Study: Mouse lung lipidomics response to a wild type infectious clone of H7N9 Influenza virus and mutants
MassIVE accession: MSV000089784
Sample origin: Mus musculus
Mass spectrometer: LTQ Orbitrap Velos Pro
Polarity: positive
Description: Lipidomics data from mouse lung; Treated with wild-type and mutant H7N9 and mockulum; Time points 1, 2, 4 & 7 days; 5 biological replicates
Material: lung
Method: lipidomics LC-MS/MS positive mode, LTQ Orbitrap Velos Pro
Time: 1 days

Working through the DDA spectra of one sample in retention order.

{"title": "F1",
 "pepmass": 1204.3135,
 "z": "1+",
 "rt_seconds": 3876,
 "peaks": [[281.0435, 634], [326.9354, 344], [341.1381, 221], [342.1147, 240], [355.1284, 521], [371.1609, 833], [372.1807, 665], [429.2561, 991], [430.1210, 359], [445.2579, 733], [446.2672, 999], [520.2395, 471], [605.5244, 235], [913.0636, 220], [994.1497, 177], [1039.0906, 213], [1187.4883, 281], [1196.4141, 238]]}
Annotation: No confident match or formula.

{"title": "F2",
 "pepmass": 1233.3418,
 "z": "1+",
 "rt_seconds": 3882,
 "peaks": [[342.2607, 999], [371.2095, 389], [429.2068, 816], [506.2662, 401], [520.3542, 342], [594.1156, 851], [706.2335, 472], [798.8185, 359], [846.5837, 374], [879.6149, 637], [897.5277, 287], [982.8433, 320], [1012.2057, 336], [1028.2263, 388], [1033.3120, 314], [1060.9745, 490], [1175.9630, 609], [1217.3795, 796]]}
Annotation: Unassigned.

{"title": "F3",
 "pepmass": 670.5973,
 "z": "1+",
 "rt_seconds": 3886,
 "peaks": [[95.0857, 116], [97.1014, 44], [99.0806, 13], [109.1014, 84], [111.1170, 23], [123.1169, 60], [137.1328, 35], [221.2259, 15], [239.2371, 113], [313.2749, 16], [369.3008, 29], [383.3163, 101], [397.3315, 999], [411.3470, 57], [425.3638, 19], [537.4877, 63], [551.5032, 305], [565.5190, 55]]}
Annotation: Lipid: TG 37:0 (C40H76O6, [M+NH4]+).
Peak formulas, by exact mass: 565.5190 C36H69O4+ (C4H11NO2 lost); 551.5032 C35H67O4+ (C5H13NO2 lost); 537.4877 C34H65O4+ (C6H15NO2 lost); 411.3470 C25H47O4+; 397.3315 C24H45O4+; 383.3163 C23H43O4+; 239.2371 C16H31O+; 123.1169 C9H15+; 109.1014 C8H13+; 97.1014 C7H13+; 95.0857 C7H11+

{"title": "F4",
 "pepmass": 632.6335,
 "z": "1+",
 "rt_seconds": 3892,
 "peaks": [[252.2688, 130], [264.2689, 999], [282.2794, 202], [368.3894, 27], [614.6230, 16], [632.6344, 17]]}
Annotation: Level 3: Cer 18:1;O2/24:0 | C42H83NO3 | [M+H-H2O]+. Double-bond positions are not determined.
Peak formulas, by exact mass: 632.6344 C42H82NO2+ precursor; 282.2794 C18H36NO+; 264.2689 C18H34N+; 252.2688 C17H34N+

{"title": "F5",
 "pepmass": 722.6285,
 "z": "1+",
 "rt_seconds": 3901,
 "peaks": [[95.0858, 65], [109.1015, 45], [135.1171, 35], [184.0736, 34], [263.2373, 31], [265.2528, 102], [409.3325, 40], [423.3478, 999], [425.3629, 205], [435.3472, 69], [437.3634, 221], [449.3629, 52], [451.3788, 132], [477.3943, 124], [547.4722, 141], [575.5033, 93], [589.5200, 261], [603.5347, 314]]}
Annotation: triacylglycerol; TG 41:2; C44H80O6; [M+NH4]+.
Peak formulas, by exact mass: 603.5347 C39H71O4+ (C5H13NO2 lost); 589.5200 C38H69O4+ (C6H15NO2 lost); 575.5033 C37H67O4+ (C7H17NO2 lost); 547.4722 C35H63O4+ (C9H21NO2 lost); 477.3943 C30H53O4+; 451.3788 C28H51O4+; 449.3629 C28H49O4+; 437.3634 C27H49O4+; 435.3472 C27H47O4+; 425.3629 C26H49O4+; 423.3478 C26H47O4+; 409.3325 C25H45O4+; 265.2528 C18H33O+; 109.1015 C8H13+; 95.0858 C7H11+

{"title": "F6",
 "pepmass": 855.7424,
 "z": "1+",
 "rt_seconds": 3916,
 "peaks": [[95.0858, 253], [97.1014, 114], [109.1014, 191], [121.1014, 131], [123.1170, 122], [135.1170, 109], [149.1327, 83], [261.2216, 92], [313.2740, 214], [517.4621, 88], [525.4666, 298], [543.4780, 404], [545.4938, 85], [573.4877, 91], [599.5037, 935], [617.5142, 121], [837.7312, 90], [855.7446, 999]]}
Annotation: Likely formula C55H98O6 ([M+H]+, ion C55H99O6+). Likely class: Glycerolipids.
Peak formulas, by exact mass: 855.7446 C55H99O6+ precursor; 837.7312 C55H97O5+ (H2O lost); 617.5142 C39H69O5+; 599.5037 C39H67O4+; 573.4877 C37H65O4+; 545.4938 C36H65O3+; 543.4780 C36H63O3+; 525.4666 C36H61O2+; 517.4621 C34H61O3+; 313.2740 C19H37O3+; 261.2216 C18H29O+; 149.1327 C11H17+; 135.1170 C10H15+; 123.1170 C9H15+; 121.1014 C9H13+; 109.1014 C8H13+; 97.1014 C7H13+; 95.0858 C7H11+

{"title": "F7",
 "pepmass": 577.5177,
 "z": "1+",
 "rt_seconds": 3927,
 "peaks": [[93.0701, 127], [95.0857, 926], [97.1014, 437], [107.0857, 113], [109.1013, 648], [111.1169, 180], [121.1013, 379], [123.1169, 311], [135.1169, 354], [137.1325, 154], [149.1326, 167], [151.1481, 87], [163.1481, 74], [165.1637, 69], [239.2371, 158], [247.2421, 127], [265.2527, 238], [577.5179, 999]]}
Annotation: The ion is C37H69O4+. Likely class: Glycerolipids.
Peak formulas, by exact mass: 577.5179 C37H69O4+ precursor; 265.2527 C18H33O+; 247.2421 C18H31+; 239.2371 C16H31O+; 165.1637 C12H21+; 163.1481 C12H19+; 151.1481 C11H19+; 149.1326 C11H17+; 137.1325 C10H17+; 135.1169 C10H15+; 123.1169 C9H15+; 121.1013 C9H13+; 111.1169 C8H15+; 109.1013 C8H13+; 107.0857 C8H11+; 97.1014 C7H13+; 95.0857 C7H11+; 93.0701 C7H9+

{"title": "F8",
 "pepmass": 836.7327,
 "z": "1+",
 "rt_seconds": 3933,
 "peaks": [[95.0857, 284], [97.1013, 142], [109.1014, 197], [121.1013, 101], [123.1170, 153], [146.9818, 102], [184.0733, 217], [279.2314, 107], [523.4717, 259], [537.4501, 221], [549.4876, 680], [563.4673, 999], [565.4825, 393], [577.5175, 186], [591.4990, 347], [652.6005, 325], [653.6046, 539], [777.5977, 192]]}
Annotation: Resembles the [M+NH4]+ spectrum of TG 47:1 (m/z 808.7389); the precursor differs by +CO. So [M+NH4]+ of C51H94O7. Treat the relationship as a lead only.
Peak formulas, by exact mass: 591.4990 C37H67O5+; 577.5175 C37H69O4+; 565.4825 C35H65O5+; 563.4673 C35H63O5+; 549.4876 C35H65O4+; 537.4501 C33H61O5+; 523.4717 C33H63O4+; 279.2314 C18H31O2+; 184.0733 C9H12O4+•; 123.1170 C9H15+; 121.1013 C9H13+; 109.1014 C8H13+; 97.1013 C7H13+; 95.0857 C7H11+

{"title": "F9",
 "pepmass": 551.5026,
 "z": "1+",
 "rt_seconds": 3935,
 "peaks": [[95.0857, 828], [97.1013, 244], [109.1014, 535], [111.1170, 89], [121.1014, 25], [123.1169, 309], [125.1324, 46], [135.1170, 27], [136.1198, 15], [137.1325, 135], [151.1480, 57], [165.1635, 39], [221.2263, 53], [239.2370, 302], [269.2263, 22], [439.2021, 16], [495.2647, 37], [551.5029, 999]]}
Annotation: The ion is C35H67O4+.
Peak formulas, by exact mass: 551.5029 C35H67O4+ precursor; 239.2370 C16H31O+; 221.2263 C16H29+; 165.1635 C12H21+; 151.1480 C11H19+; 137.1325 C10H17+; 125.1324 C9H17+; 123.1169 C9H15+; 111.1170 C8H15+; 109.1014 C8H13+; 97.1013 C7H13+; 95.0857 C7H11+

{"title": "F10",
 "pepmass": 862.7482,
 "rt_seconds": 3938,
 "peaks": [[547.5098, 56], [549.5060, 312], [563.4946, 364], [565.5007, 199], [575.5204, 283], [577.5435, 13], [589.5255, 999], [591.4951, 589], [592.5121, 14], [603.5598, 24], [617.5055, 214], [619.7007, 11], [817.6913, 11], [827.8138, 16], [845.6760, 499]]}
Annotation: Unknown.

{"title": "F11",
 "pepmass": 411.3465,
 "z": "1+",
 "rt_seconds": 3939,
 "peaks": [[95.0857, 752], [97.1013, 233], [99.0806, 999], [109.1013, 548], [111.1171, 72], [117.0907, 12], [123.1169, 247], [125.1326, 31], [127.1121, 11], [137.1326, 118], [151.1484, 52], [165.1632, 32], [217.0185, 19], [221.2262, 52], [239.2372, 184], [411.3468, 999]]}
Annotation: The ion is C25H47O4+. Likely class: Glycerolipids.
Peak formulas, by exact mass: 411.3468 C25H47O4+ precursor; 239.2372 C16H31O+ (C9H16O3 lost); 221.2262 C16H29+ (C9H18O4 lost); 151.1484 C11H19+; 137.1326 C10H17+; 123.1169 C9H15+; 111.1171 C8H15+; 109.1013 C8H13+; 99.0806 C6H11O+; 97.1013 C7H13+; 95.0857 C7H11+

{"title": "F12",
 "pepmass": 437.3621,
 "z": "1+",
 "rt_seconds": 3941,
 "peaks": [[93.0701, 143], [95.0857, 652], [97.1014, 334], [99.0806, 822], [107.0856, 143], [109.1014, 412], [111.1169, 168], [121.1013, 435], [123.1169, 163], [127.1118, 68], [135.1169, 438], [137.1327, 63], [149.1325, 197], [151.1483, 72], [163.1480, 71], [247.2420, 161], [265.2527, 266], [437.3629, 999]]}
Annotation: The ion is C27H49O4+.
Peak formulas, by exact mass: 437.3629 C27H49O4+ precursor; 265.2527 C18H33O+ (C9H16O3 lost); 247.2420 C18H31+ (C9H18O4 lost); 163.1480 C12H19+; 151.1483 C11H19+; 149.1325 C11H17+; 137.1327 C10H17+; 135.1169 C10H15+; 127.1118 C8H15O+; 123.1169 C9H15+; 121.1013 C9H13+; 111.1169 C8H15+; 109.1014 C8H13+; 107.0856 C8H11+; 99.0806 C6H11O+; 97.1014 C7H13+; 95.0857 C7H11+; 93.0701 C7H9+
